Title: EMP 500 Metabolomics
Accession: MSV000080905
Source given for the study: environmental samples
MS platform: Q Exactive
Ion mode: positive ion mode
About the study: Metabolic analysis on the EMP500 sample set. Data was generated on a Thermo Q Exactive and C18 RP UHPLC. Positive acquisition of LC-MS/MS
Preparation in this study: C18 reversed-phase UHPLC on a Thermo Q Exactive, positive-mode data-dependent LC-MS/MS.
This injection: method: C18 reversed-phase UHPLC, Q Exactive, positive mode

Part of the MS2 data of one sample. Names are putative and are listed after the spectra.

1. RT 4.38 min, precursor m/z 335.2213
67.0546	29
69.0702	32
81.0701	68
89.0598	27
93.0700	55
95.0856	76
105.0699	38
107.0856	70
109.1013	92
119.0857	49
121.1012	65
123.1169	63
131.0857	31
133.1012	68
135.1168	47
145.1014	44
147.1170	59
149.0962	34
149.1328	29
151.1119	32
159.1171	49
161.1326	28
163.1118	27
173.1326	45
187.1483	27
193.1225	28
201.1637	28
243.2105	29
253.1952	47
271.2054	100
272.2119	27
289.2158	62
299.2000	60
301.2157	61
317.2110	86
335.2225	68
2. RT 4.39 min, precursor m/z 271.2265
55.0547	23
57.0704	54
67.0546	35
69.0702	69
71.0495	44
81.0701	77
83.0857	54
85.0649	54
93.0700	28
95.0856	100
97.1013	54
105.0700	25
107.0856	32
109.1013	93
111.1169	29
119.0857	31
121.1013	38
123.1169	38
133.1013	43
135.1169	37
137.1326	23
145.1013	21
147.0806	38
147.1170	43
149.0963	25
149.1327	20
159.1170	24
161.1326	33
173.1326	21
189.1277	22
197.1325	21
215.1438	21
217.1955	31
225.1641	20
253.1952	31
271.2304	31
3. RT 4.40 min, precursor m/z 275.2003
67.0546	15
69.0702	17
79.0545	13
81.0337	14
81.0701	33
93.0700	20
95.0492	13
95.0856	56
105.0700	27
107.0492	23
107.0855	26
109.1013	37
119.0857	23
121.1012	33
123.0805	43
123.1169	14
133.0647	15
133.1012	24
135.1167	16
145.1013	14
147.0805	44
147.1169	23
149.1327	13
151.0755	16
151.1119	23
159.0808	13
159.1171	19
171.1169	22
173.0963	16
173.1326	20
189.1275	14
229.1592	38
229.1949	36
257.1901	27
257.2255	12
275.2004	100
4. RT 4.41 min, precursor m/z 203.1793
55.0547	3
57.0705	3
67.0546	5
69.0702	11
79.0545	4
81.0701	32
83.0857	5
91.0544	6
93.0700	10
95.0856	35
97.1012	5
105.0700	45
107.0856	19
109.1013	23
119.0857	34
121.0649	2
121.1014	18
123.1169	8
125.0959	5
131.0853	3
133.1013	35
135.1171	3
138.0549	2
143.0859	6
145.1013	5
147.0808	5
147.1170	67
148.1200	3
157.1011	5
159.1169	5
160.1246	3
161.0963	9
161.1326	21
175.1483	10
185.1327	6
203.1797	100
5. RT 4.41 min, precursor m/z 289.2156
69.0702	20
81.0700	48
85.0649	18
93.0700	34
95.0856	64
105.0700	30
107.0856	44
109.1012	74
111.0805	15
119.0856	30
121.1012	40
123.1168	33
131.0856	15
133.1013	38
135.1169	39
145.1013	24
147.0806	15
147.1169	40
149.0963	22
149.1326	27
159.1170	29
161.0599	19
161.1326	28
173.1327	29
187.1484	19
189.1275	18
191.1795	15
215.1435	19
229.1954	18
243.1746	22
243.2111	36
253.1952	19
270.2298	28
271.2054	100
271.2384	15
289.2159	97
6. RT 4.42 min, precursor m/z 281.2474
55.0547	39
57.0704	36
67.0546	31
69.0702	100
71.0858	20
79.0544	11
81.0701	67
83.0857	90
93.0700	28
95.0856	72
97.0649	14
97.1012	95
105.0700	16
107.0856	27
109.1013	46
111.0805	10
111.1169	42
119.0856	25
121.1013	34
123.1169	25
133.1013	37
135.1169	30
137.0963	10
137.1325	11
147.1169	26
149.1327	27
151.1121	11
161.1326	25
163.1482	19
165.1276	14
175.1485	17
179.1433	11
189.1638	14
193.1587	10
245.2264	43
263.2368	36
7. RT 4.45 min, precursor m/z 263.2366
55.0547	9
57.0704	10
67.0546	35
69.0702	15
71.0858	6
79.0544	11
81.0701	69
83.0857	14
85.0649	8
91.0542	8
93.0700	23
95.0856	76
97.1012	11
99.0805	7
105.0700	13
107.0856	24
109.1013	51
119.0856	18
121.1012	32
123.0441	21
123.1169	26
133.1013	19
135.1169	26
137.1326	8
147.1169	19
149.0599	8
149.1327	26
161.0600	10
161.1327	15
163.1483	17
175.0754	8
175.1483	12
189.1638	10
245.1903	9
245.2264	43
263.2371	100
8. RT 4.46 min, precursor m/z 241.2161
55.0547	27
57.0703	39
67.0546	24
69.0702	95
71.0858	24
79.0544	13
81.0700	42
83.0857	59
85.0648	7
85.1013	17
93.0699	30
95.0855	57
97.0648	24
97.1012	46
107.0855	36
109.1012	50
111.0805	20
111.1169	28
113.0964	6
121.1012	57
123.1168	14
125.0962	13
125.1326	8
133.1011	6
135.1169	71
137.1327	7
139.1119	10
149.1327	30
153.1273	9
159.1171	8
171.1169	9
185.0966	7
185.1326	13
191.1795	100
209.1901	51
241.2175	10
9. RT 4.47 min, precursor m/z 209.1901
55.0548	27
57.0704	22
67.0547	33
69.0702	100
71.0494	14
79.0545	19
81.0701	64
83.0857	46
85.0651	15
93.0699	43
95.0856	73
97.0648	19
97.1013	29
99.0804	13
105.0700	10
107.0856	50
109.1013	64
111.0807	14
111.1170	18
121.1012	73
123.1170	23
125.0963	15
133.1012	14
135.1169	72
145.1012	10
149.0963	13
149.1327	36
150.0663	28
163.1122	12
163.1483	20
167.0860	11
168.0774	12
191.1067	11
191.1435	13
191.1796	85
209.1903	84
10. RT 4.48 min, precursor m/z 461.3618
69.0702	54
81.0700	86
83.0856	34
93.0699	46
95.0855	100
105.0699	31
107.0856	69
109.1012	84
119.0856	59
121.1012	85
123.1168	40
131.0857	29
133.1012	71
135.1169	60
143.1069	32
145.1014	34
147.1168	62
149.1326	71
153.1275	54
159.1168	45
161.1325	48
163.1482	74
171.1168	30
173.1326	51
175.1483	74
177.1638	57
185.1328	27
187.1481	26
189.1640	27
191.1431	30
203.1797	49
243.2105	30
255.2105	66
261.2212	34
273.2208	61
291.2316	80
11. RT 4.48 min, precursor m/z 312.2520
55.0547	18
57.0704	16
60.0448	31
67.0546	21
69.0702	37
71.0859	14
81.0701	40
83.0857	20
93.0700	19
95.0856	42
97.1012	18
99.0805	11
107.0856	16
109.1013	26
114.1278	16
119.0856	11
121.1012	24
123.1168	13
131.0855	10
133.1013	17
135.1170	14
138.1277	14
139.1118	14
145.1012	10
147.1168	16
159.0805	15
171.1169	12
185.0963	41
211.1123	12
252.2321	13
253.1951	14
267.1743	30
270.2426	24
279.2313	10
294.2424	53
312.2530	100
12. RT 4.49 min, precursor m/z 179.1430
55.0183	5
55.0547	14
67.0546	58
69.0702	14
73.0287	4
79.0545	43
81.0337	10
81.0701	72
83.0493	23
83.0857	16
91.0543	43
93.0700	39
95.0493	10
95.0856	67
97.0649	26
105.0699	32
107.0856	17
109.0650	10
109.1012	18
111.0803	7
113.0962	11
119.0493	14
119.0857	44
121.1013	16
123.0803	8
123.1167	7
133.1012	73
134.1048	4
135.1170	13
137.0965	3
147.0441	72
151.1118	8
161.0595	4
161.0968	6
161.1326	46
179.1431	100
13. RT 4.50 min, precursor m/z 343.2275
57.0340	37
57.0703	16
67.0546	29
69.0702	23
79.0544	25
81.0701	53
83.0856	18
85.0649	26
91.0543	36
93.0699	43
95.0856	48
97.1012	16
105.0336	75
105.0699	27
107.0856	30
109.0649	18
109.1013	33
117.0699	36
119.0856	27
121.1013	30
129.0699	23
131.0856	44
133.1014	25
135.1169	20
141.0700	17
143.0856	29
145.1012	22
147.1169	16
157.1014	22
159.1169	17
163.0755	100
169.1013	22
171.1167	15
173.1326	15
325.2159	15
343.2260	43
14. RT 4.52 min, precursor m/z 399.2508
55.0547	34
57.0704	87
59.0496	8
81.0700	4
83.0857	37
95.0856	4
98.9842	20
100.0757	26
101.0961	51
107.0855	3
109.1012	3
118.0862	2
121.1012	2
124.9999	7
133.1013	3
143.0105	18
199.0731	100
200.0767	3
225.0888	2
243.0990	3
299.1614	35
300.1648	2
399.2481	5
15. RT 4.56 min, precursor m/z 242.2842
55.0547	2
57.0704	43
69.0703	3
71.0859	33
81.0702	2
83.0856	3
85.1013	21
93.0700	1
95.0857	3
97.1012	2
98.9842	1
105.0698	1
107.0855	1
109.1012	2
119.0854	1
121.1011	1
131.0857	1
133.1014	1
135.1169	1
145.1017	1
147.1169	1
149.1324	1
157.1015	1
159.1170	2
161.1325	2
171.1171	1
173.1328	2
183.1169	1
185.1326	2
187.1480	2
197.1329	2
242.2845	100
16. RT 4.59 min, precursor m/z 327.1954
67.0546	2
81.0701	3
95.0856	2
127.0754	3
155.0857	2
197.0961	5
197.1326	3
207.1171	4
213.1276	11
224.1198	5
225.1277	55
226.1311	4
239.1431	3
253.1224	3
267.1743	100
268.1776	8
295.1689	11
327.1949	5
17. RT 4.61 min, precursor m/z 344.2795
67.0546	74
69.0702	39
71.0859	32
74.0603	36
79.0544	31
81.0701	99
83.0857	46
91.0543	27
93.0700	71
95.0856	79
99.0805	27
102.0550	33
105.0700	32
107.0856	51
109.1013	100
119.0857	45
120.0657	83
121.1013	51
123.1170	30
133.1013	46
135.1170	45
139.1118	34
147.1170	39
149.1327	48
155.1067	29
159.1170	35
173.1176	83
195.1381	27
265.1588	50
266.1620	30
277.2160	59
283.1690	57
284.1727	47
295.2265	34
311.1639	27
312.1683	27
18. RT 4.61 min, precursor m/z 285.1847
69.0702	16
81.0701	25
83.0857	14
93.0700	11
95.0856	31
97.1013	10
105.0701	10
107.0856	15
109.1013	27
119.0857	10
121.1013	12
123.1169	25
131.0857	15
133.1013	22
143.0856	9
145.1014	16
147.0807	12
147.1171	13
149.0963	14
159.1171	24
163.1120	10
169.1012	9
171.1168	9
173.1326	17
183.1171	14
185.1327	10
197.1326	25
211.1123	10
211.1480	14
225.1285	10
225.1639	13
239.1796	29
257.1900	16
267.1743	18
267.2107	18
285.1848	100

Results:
1 (335.2213): The ion is C20H31O4+. (p = 1.00).
Peak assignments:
67.0546: C5H7+
69.0702: C5H9+
81.0701: C6H9+
93.0700: C7H9+
95.0856: C7H11+
105.0699: C8H9+
107.0856: C8H11+
109.1013: C8H13+
119.0857: C9H11+
123.1169: C9H15+
131.0857: C10H11+
149.0962: C10H13O+
149.1328: C11H17+
151.1119: C10H15O+
161.1326: C12H17+
163.1118: C11H15O+
173.1326: C13H17+
187.1483: C14H19+
193.1225: C12H17O2+
201.1637: C15H21+
243.2105: C18H27+ (loss of C2H4O4)
253.1952: C19H25+ (loss of CH6O4)
271.2054: C19H27O+ (loss of CH2O2 + H2O)
289.2158: C19H29O2+ (loss of CH2O2)
299.2000: C20H27O2+ (loss of 2 H2O)
317.2110: C20H29O3+ (loss of H2O)
335.2225: C20H31O4+ precursor
2 (271.2265): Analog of FA 18:2;O; mass difference -26.0157, -C2H2. That gives C16H30O3 ([M+H]+). The formula is firmer than the structure.
Peak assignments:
55.0547: C4H7+
57.0704: C4H9+
67.0546: C5H7+
69.0702: C5H9+
71.0495: C4H7O+
81.0701: C6H9+
83.0857: C6H11+
85.0649: C5H9O+
93.0700: C7H9+
95.0856: C7H11+
97.1013: C7H13+
105.0700: C8H9+
107.0856: C8H11+
109.1013: C8H13+
111.1169: C8H15+
119.0857: C9H11+
123.1169: C9H15+
137.1326: C10H17+
149.1327: C11H17+
173.1326: C13H17+ (loss of C3H14O3)
217.1955: C16H25+ (loss of 3 H2O)
3 (275.2003): The ion is C18H27O2+.
Peak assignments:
67.0546: C5H7+
69.0702: C5H9+
79.0545: C6H7+
81.0337: C5H5O+
81.0701: C6H9+
93.0700: C7H9+
95.0492: C6H7O+
95.0856: C7H11+
105.0700: C8H9+
107.0492: C7H7O+
107.0855: C8H11+
109.1013: C8H13+
119.0857: C9H11+
123.0805: C8H11O+
123.1169: C9H15+
133.0647: C9H9O+
147.0805: C10H11O+
149.1327: C11H17+
151.0755: C9H11O2+
151.1119: C10H15O+
159.0808: C11H11O+
171.1169: C13H15+
173.0963: C12H13O+
173.1326: C13H17+
189.1275: C13H17O+ (loss of C5H10O)
229.1592: C16H21O+ (loss of C2H6O)
229.1949: C17H25+ (loss of CH2O2)
257.1901: C18H25O+ (loss of H2O)
275.2004: C18H27O2+ precursor
4 (203.1793): The ion is C15H23+. (p = 1.00).
Peak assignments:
55.0547: C4H7+
57.0705: C4H9+
67.0546: C5H7+
69.0702: C5H9+
79.0545: C6H7+
81.0701: C6H9+
83.0857: C6H11+
91.0544: C7H7+
93.0700: C7H9+
95.0856: C7H11+
97.1012: C7H13+
105.0700: C8H9+ (loss of C7H14)
107.0856: C8H11+ (loss of C7H12)
109.1013: C8H13+ (loss of C7H10)
119.0857: C9H11+ (loss of C6H12)
123.1169: C9H15+ (loss of C6H8)
131.0853: C10H11+ (loss of C5H12)
161.1326: C12H17+ (loss of C3H6)
175.1483: C13H19+ (loss of C2H4)
203.1797: C15H23+ precursor
5 (289.2156): The ion is C19H29O2+. (p = 1.00) Possibly an in-source product of 1.
Peak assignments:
69.0702: C5H9+
81.0700: C6H9+
85.0649: C5H9O+
93.0700: C7H9+
95.0856: C7H11+
105.0700: C8H9+
107.0856: C8H11+
109.1012: C8H13+
111.0805: C7H11O+
119.0856: C9H11+
123.1168: C9H15+
131.0856: C10H11+
147.0806: C10H11O+
149.0963: C10H13O+
149.1326: C11H17+
161.0599: C10H9O2+
161.1326: C12H17+
173.1327: C13H17+
187.1484: C14H19+
189.1275: C13H17O+
191.1795: C14H23+ (loss of C5H6O2)
215.1435: C15H19O+ (loss of C4H10O)
229.1954: C17H25+ (loss of C2H4O2)
243.1746: C17H23O+ (loss of C2H6O)
243.2111: C18H27+ (loss of CH2O2)
253.1952: C19H25+ (loss of 2 H2O)
271.2054: C19H27O+ (loss of H2O)
289.2159: C19H29O2+ precursor
6 (281.2474): The ion is C18H33O2+. (p = 1.00).
Peak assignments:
55.0547: C4H7+
57.0704: C4H9+
67.0546: C5H7+
69.0702: C5H9+
71.0858: C5H11+
79.0544: C6H7+
81.0701: C6H9+
83.0857: C6H11+
93.0700: C7H9+
95.0856: C7H11+
97.0649: C6H9O+
97.1012: C7H13+
105.0700: C8H9+
107.0856: C8H11+
109.1013: C8H13+
111.0805: C7H11O+
111.1169: C8H15+
119.0856: C9H11+
123.1169: C9H15+
137.0963: C9H13O+
137.1325: C10H17+
149.1327: C11H17+
151.1121: C10H15O+
163.1482: C12H19+
165.1276: C11H17O+
179.1433: C12H19O+
193.1587: C13H21O+ (loss of C5H12O)
245.2264: C18H29+ (loss of 2 H2O)
263.2368: C18H31O+ (loss of H2O)
7 (263.2366): The ion is C18H31O+. (p = 1.00).
Peak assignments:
55.0547: C4H7+
57.0704: C4H9+
67.0546: C5H7+
69.0702: C5H9+
71.0858: C5H11+
79.0544: C6H7+
81.0701: C6H9+
83.0857: C6H11+
85.0649: C5H9O+
91.0542: C7H7+
93.0700: C7H9+
95.0856: C7H11+
97.1012: C7H13+
99.0805: C6H11O+
105.0700: C8H9+
107.0856: C8H11+
109.1013: C8H13+
119.0856: C9H11+
123.1169: C9H15+
137.1326: C10H17+
149.1327: C11H17+
161.1327: C12H17+
163.1483: C12H19+
175.1483: C13H19+ (loss of C5H12O)
189.1638: C14H21+ (loss of C4H10O)
245.2264: C18H29+ (loss of H2O)
263.2371: C18H31O+ precursor
8 (241.2161): C15H29O2+; most likely C15H28O2 as [M+H]+. No structure assigned. Class: Fatty Acyls. (p = 0.77).
Peak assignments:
55.0547: C4H7+
57.0703: C4H9+
67.0546: C5H7+
69.0702: C5H9+
71.0858: C5H11+
79.0544: C6H7+
81.0700: C6H9+
83.0857: C6H11+
85.0648: C5H9O+
85.1013: C6H13+
93.0699: C7H9+
95.0855: C7H11+
97.0648: C6H9O+
97.1012: C7H13+
107.0855: C8H11+
109.1012: C8H13+
111.0805: C7H11O+
111.1169: C8H15+
113.0964: C7H13O+
123.1168: C9H15+
125.0962: C8H13O+
125.1326: C9H17+
137.1327: C10H17+
139.1119: C9H15O+
153.1273: C10H17O+ (loss of C5H12O)
191.1795: C14H23+ (loss of CH6O2)
209.1901: C14H25O+ (loss of CH4O)
241.2175: C15H29O2+ precursor
9 (209.1901): The ion is C14H25O+. Possibly an in-source product of 8.
Peak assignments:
55.0548: C4H7+
57.0704: C4H9+
67.0547: C5H7+
69.0702: C5H9+
71.0494: C4H7O+
79.0545: C6H7+
81.0701: C6H9+
83.0857: C6H11+
85.0651: C5H9O+
93.0699: C7H9+
95.0856: C7H11+
97.0648: C6H9O+
97.1013: C7H13+
99.0804: C6H11O+
105.0700: C8H9+
107.0856: C8H11+
109.1013: C8H13+
111.0807: C7H11O+ (loss of C7H14)
111.1170: C8H15+ (loss of C6H10O)
123.1170: C9H15+ (loss of C5H10O)
125.0963: C8H13O+ (loss of C6H12)
149.1327: C11H17+ (loss of C3H8O)
163.1483: C12H19+ (loss of C2H6O)
191.1796: C14H23+ (loss of H2O)
209.1903: C14H25O+ precursor
10 (461.3618): The ion is C29H49O4+. (p = 1.00).
Peak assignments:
69.0702: C5H9+
81.0700: C6H9+
83.0856: C6H11+
93.0699: C7H9+
95.0855: C7H11+
105.0699: C8H9+
107.0856: C8H11+
109.1012: C8H13+
119.0856: C9H11+
123.1168: C9H15+
131.0857: C10H11+
143.1069: C8H15O2+
149.1326: C11H17+
153.1275: C10H17O+
161.1325: C12H17+
163.1482: C12H19+
171.1168: C13H15+
173.1326: C13H17+
175.1483: C13H19+
177.1638: C13H21+
185.1328: C14H17+
187.1481: C14H19+
189.1640: C14H21+
191.1431: C13H19O+
203.1797: C15H23+
243.2105: C18H27+
255.2105: C19H27+
261.2212: C18H29O+
273.2208: C19H29O+
291.2316: C19H31O2+
11 (312.2520): The ion is C18H34NO3+.
Peak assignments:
55.0547: C4H7+
57.0704: C4H9+
67.0546: C5H7+
69.0702: C5H9+
71.0859: C5H11+
81.0701: C6H9+
83.0857: C6H11+
93.0700: C7H9+
95.0856: C7H11+
97.1012: C7H13+
99.0805: C6H11O+
107.0856: C8H11+
109.1013: C8H13+
119.0856: C9H11+
123.1168: C9H15+
131.0855: C10H11+
139.1118: C9H15O+
159.0805: C11H11O+
171.1169: C13H15+
252.2321: C16H30NO+ (loss of C2H4O2)
270.2426: C16H32NO2+ (loss of C2H2O)
294.2424: C18H32NO2+ (loss of H2O)
312.2530: C18H34NO3+ precursor
12 (179.1430): The ion is C12H19O+.
Peak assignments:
55.0183: C3H3O+
55.0547: C4H7+
67.0546: C5H7+
69.0702: C5H9+
79.0545: C6H7+
81.0337: C5H5O+ (loss of C7H14)
81.0701: C6H9+ (loss of C6H10O)
83.0493: C5H7O+ (loss of C7H12)
83.0857: C6H11+ (loss of C6H8O)
91.0543: C7H7+ (loss of C5H12O)
93.0700: C7H9+ (loss of C5H10O)
95.0493: C6H7O+ (loss of C6H12)
95.0856: C7H11+ (loss of C5H8O)
97.0649: C6H9O+ (loss of C6H10)
105.0699: C8H9+ (loss of C4H10O)
107.0856: C8H11+ (loss of C4H8O)
109.0650: C7H9O+ (loss of C5H10)
109.1012: C8H13+ (loss of C4H6O)
111.0803: C7H11O+ (loss of C5H8)
113.0962: C7H13O+ (loss of C5H6)
119.0857: C9H11+ (loss of C3H8O)
123.0803: C8H11O+ (loss of C4H8)
123.1167: C9H15+ (loss of C3H4O)
137.0965: C9H13O+ (loss of C3H6)
151.1118: C10H15O+ (loss of C2H4)
161.1326: C12H17+ (loss of H2O)
179.1431: C12H19O+ precursor
13 (343.2275): The ion is C22H31O3+.
Peak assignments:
57.0340: C3H5O+
57.0703: C4H9+
67.0546: C5H7+
69.0702: C5H9+
79.0544: C6H7+
81.0701: C6H9+
83.0856: C6H11+
85.0649: C5H9O+
91.0543: C7H7+
93.0699: C7H9+
95.0856: C7H11+
97.1012: C7H13+
105.0336: C7H5O+
105.0699: C8H9+
107.0856: C8H11+
109.0649: C7H9O+
109.1013: C8H13+
117.0699: C9H9+
119.0856: C9H11+
129.0699: C10H9+
131.0856: C10H11+
141.0700: C11H9+
143.0856: C11H11+
157.1014: C12H13+
163.0755: C10H11O2+
169.1013: C13H13+
171.1167: C13H15+
173.1326: C13H17+
325.2159: C22H29O2+ (loss of H2O)
343.2260: C22H31O3+ precursor
14 (399.2508): Tri(butoxyethyl)phosphate, CCCCOCCOP(=O)(OCCOCCCC)OCCOCCCC; C18H39O7P, [M+H]+. No standard was run. (p = 0.96).
Peak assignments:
55.0547: C4H7+
57.0704: C4H9+ (*CCCC)
59.0496: C3H7O+
81.0700: C6H9+
83.0857: C6H11+
98.9842: H4O4P+
101.0961: C6H13O+ (*CCOCCCC)
124.9999: C2H6O4P+
143.0105: C2H8O5P+
199.0731: C6H16O5P+
299.1614: C12H28O6P+ (*OP(=O)(OCCOCCCC)OCCOCCCC)
399.2481: C18H40O7P+ precursor
Candidates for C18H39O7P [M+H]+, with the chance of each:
Tri(butoxyethyl)phosphate, CCCCOCCOP(=O)(OCCOCCCC)OCCOCCCC, p=0.96
not listed, p=0.04
15 (242.2842): The ion is C16H36N+.
Peak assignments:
57.0704: C4H9+
69.0703: C5H9+
71.0859: C5H11+
83.0856: C6H11+
85.1013: C6H13+
97.1012: C7H13+
242.2845: C16H36N+ precursor
16 (327.1954): C21H27O3+; most likely C21H26O3 as [M+H]+. No structure assigned. (p = 0.72).
Peak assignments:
197.0961: C14H13O+
213.1276: C15H17O+
225.1277: C16H17O+
267.1743: C19H23O+ (loss of C2H4O2)
295.1689: C20H23O2+ (loss of CH4O)
327.1949: C21H27O3+ precursor
Candidates, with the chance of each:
COC(=O)C1(C)CCCC2(C)C1=CC(=O)c1cc(C(C)C)ccc12 as [M+H]+, p=0.44
COC(=O)C1(C)CCCC2(C)c3ccc(C(C)C)cc3C(=O)C(O)C12 as [M+H-H2O]+, p=0.16
not listed, p=0.40
17 (344.2795): The ion is C19H38NO4+. (p = 0.99).
Peak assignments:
67.0546: C5H7+
69.0702: C5H9+
71.0859: C5H11+
79.0544: C6H7+
81.0701: C6H9+
83.0857: C6H11+
91.0543: C7H7+
93.0700: C7H9+
95.0856: C7H11+
99.0805: C6H11O+
105.0700: C8H9+
107.0856: C8H11+
109.1013: C8H13+
119.0857: C9H11+
123.1170: C9H15+
139.1118: C9H15O+
149.1327: C11H17+
155.1067: C9H15O2+
173.1176: C9H17O3+
277.2160: C18H29O2+ (loss of CH9NO2)
295.2265: C18H31O3+ (loss of CH7NO)
18 (285.1847): The ion is C19H25O2+.
Peak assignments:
69.0702: C5H9+
81.0701: C6H9+
83.0857: C6H11+
93.0700: C7H9+
95.0856: C7H11+
97.1013: C7H13+
105.0701: C8H9+
107.0856: C8H11+
109.1013: C8H13+
119.0857: C9H11+
123.1169: C9H15+
131.0857: C10H11+
143.0856: C11H11+
147.0807: C10H11O+
149.0963: C10H13O+
163.1120: C11H15O+
169.1012: C13H13+
171.1168: C13H15+
173.1326: C13H17+
183.1171: C14H15+
185.1327: C14H17+
197.1326: C15H17+ (loss of C4H8O2)
211.1123: C15H15O+ (loss of C4H10O)
211.1480: C16H19+ (loss of C3H6O2)
225.1285: C16H17O+ (loss of C3H8O)
225.1639: C17H21+ (loss of C2H4O2)
239.1796: C18H23+ (loss of CH2O2)
257.1900: C18H25O+ (loss of CO)
267.1743: C19H23O+ (loss of H2O)
285.1848: C19H25O2+ precursor
